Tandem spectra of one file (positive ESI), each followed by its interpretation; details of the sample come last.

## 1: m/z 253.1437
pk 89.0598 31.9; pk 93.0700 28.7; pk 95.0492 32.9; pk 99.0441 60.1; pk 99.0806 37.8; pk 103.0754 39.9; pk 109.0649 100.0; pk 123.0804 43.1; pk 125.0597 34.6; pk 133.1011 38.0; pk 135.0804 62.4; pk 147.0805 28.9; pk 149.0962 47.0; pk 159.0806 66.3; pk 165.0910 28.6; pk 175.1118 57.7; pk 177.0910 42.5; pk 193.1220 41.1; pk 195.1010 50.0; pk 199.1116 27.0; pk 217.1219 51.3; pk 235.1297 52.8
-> Composition C14H21O4+; not identified further. RT 198 s.
Peak assignments: 93.0700 C7H9+; 95.0492 C6H7O+; 99.0441 C5H7O2+; 99.0806 C6H11O+; 103.0754 C5H11O2+; 109.0649 C7H9O+; 125.0597 C7H9O2+; 147.0805 C10H11O+; 159.0806 C11H11O+ (C3H10O3 lost); 165.0910 C10H13O2+ (C4H8O2 lost); 175.1118 C12H15O+ (C2H6O3 lost); 177.0910 C11H13O2+ (C3H8O2 lost); 193.1220 C12H17O2+ (C2H4O2 lost); 195.1010 C11H15O3+ (C3H6O lost); 199.1116 C14H15O+ (3 H2O lost); 217.1219 C14H17O2+ (2 H2O lost)

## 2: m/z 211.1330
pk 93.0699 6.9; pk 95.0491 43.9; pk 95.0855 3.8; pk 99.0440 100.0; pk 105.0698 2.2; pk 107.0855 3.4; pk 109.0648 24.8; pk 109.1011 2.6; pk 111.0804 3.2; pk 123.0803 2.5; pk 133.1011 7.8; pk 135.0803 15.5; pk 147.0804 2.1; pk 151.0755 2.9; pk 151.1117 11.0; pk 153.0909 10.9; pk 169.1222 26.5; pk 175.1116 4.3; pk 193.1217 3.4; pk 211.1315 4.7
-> Composition C12H19O3+; not identified further. RT 200 s.
Peak assignments: 93.0699 C7H9+; 95.0491 C6H7O+; 99.0440 C5H7O2+; 109.0648 C7H9O+; 151.1117 C10H15O+ (C2H4O2 lost); 153.0909 C9H13O2+ (C3H6O lost); 169.1222 C10H17O2+ (C2H2O lost); 175.1116 C12H15O+ (2 H2O lost); 211.1315 precursor

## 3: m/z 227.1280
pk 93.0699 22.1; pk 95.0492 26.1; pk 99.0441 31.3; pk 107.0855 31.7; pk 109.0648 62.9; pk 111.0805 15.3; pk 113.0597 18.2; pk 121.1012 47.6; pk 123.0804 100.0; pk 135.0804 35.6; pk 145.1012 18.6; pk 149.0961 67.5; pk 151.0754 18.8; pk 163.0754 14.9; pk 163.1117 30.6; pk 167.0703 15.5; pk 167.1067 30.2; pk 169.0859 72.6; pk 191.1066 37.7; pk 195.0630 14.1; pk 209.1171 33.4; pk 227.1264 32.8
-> Composition C12H19O4+; not identified further. RT 197 s.
Peak assignments: 93.0699 C7H9+; 95.0492 C6H7O+; 99.0441 C5H7O2+; 107.0855 C8H11+; 109.0648 C7H9O+; 111.0805 C7H11O+; 113.0597 C6H9O2+; 151.0754 C9H11O2+ (C3H8O2 lost); 163.0754 C10H11O2+ (C2H8O2 lost); 163.1117 C11H15O+ (CH2O2 + H2O lost); 167.0703 C9H11O3+ (C3H8O lost); 167.1067 C10H15O2+ (C2H4O2 lost); 169.0859 C9H13O3+ (C3H6O lost); 191.1066 C12H15O2+ (2 H2O lost); 209.1171 C12H17O3+ (H2O lost); 227.1264 precursor

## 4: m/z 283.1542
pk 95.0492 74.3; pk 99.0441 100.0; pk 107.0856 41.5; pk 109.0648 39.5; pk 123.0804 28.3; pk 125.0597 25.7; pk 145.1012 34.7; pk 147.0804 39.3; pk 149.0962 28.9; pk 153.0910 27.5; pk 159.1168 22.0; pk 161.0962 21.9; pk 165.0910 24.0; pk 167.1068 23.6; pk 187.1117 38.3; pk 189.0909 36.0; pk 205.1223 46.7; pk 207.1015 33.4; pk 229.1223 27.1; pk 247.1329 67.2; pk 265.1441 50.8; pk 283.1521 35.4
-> Composition C15H23O5+; not identified further. RT 201 s.
Peak assignments: 95.0492 C6H7O+; 99.0441 C5H7O2+; 107.0856 C8H11+; 109.0648 C7H9O+; 125.0597 C7H9O2+; 147.0804 C10H11O+; 153.0910 C9H13O2+; 159.1168 C12H15+; 161.0962 C11H13O+; 165.0910 C10H13O2+; 167.1068 C10H15O2+; 187.1117 C13H15O+ (C2H8O4 lost); 189.0909 C12H13O2+ (C3H10O3 lost); 205.1223 C13H17O2+ (C2H6O3 lost); 207.1015 C12H15O3+ (C3H8O2 lost); 229.1223 C15H17O2+ (3 H2O lost); 247.1329 C15H19O3+ (2 H2O lost); 265.1441 C15H21O4+ (H2O lost); 283.1521 precursor

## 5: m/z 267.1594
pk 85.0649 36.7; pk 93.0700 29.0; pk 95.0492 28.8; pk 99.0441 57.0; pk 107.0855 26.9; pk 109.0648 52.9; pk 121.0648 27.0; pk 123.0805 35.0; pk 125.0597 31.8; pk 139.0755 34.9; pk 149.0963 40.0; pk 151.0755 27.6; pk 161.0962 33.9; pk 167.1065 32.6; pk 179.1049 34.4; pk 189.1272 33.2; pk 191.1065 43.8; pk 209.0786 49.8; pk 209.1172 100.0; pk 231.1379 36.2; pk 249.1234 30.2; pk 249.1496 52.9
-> Composition C15H23O4+; not identified further. RT 196 s.
Peak assignments: 85.0649 C5H9O+; 93.0700 C7H9+; 95.0492 C6H7O+; 99.0441 C5H7O2+; 107.0855 C8H11+; 109.0648 C7H9O+; 121.0648 C8H9O+; 125.0597 C7H9O2+; 139.0755 C8H11O2+; 151.0755 C9H11O2+; 161.0962 C11H13O+; 167.1065 C10H15O2+; 189.1272 C13H17O+ (C2H6O3 lost); 191.1065 C12H15O2+ (C3H8O2 lost); 209.1172 C12H17O3+ (C3H6O lost); 231.1379 C15H19O2+ (2 H2O lost); 249.1496 C15H21O3+ (H2O lost)
Structure candidates, most likely first: Dihydroartemisinin, CC1CCC2C(C)C(O)OC3OC4(C)CCC1C32OO4 as [M+H-H2O]+, p=0.16; CC1=COC2OC3(C)CCC4C(C)CCC1C24OO3 as [M+H]+, p=0.11; C#CC=CCC1OC(C2CC(O)C(CC)O2)CC1O as [M+H]+, p=0.04; C#CC=CCC1OC2CC1OC(CC)C(O)CC2O as [M+H]+, p=0.04; none of these, p=0.65

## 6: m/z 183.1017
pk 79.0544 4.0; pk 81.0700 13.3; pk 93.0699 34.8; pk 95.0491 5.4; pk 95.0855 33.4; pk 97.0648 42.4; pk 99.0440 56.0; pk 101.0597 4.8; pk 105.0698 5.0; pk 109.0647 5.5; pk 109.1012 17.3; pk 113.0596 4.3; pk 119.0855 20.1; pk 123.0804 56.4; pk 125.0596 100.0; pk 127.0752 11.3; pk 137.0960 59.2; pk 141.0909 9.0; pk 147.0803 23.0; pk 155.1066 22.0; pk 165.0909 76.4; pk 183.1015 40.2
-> Composition C10H15O3+; not identified further. RT 196 s.
Peak assignments: 79.0544 C6H7+; 81.0700 C6H9+; 93.0699 C7H9+ (C3H6O3 lost); 95.0491 C6H7O+ (C4H8O2 lost); 95.0855 C7H11+ (C3H4O3 lost); 97.0648 C6H9O+ (C4H6O2 lost); 99.0440 C5H7O2+ (C5H8O lost); 101.0597 C5H9O2+ (C5H6O lost); 105.0698 C8H9+ (C2H6O3 lost); 109.0647 C7H9O+ (C3H6O2 lost); 109.1012 C8H13+ (C2H2O3 lost); 113.0596 C6H9O2+ (C4H6O lost); 119.0855 C9H11+ (CH2O2 + H2O lost); 125.0596 C7H9O2+ (C3H6O lost); 127.0752 C7H11O2+ (C3H4O lost); 137.0960 C9H13O+ (CH2O2 lost); 141.0909 C8H13O2+ (C2H2O lost); 147.0803 C10H11O+ (2 H2O lost); 155.1066 C9H15O2+ (CO lost); 165.0909 C10H13O2+ (H2O lost); 183.1015 precursor

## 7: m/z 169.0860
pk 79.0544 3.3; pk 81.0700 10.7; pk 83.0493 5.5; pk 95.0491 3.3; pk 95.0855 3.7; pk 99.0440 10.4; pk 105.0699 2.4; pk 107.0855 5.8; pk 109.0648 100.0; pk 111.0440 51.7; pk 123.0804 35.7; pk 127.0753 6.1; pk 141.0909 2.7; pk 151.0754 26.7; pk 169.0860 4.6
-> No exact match. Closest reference: 3-hydroxy-4,6-nonadienoic acid, CCC=CC=CC(O)CC(=O)O ([M+H-H2O]+ 153.0910), shifted by +15.9949 (+O). That gives C9H13O3+. The formula is firmer than the structure. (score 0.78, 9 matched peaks) Co-elutes with scan 3, which gives this ion as a fragment: possibly formed in the source. RT 201 s.
Peak assignments: 79.0544 C6H7+ (C3H6O3 lost); 81.0700 C6H9+ (C3H4O3 lost); 83.0493 C5H7O+ (C4H6O2 lost); 95.0491 C6H7O+ (C3H6O2 lost); 99.0440 C5H7O2+ (C4H6O lost); 105.0699 C8H9+ (CH2O2 + H2O lost); 107.0855 C8H11+ (CH2O3 lost); 109.0648 C7H9O+ (C2H4O2 lost); 111.0440 C6H7O2+ (C3H6O lost); 127.0753 C7H11O2+ (C2H2O lost); 151.0754 C9H11O2+ (H2O lost); 169.0860 precursor

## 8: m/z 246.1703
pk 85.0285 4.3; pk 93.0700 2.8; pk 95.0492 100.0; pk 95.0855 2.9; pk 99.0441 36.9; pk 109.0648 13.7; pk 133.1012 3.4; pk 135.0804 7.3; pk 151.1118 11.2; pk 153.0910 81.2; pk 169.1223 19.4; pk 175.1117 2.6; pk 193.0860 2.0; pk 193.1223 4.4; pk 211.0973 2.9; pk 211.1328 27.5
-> Composition C12H24NO4+; not identified further. RT 201 s.
Peak assignments: 85.0285 C4H5O2+; 95.0492 C6H7O+; 99.0441 C5H7O2+; 109.0648 C7H9O+; 151.1118 C10H15O+ (C2H9NO3 lost); 153.0910 C9H13O2+ (C3H11NO2 lost); 169.1223 C10H17O2+ (C2H7NO2 lost); 193.1223 C12H17O2+ (2 H2O + NH3 lost); 211.1328 C12H19O3+ (H2O + NH3 lost)

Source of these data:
Source given for the study: environmental samples
Instrument: Q Exactive
Preparation in this study: DOM solid-phase extracted on PPL cartridges, eluted with methanol; LC-MS on Q Exactive.
Extract: PPL solid-phase extraction, methanol
Material: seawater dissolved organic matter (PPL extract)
Setting: water depth 12 m
Data set: DOM - Patagonia Fjord
